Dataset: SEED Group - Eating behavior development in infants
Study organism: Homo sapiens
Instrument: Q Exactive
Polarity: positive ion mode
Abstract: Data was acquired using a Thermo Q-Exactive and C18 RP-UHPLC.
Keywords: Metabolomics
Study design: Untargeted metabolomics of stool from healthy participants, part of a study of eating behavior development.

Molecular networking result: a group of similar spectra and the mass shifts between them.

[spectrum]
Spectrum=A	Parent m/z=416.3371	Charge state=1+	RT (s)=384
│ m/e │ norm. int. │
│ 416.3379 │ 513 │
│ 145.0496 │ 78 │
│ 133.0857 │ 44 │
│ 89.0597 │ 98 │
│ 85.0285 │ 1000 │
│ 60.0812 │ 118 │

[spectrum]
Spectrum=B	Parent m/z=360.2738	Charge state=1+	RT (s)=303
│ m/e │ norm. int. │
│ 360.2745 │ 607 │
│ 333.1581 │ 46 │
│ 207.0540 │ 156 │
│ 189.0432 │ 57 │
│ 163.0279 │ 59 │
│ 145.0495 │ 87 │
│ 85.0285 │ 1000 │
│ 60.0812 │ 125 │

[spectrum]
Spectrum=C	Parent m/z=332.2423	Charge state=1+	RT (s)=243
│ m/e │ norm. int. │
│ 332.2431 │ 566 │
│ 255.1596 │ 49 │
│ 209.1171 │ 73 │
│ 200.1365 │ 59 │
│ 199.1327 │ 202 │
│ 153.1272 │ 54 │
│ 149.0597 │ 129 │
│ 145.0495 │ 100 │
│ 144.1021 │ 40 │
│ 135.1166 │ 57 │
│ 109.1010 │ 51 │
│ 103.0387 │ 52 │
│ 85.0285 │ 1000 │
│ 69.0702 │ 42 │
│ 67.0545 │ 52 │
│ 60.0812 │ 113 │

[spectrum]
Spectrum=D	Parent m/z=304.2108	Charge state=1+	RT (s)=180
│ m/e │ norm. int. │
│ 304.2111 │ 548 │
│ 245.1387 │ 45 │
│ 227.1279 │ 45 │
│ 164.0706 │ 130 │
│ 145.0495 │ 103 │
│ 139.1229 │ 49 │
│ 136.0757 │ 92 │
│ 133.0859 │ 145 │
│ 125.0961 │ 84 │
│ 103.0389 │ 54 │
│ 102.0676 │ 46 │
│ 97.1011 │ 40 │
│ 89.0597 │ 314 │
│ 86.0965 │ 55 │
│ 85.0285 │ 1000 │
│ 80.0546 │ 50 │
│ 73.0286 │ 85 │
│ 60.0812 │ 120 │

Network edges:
B to A: +56.0633, +C4H8
D to A: +112.1263, +C8H16
C to B: +28.0316, +C2H4

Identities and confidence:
A: Fragment formulas: 145.0496 C6H9O4+, 85.0285 C4H5O2+, 60.0812 C3H10N+. CAR 16:0;O, C23H45NO5, [M+H]+; acylcarnitine by its class-specific fragments. Only the carbons, unsaturation and extra oxygens of the chain are known.
B: acylcarnitine; CAR 12:0;O; C19H37NO5; [M+H]+.
D: Fragment formulas: 89.0597 C4H9O2+, 85.0285 C4H5O2+. Level 3: CAR 8:0;O | C15H29NO5 | [M+H]+.
C: Peaks explained: 199.1327 C11H19O3+, 149.0597 C9H9O2+, 85.0285 C4H5O2+, 60.0812 C3H10N+. [M+H]+ of CAR 10:0;O, C17H33NO5 (rule-based lipid annotation). The places of the oxygens and of any double bond are not determined.
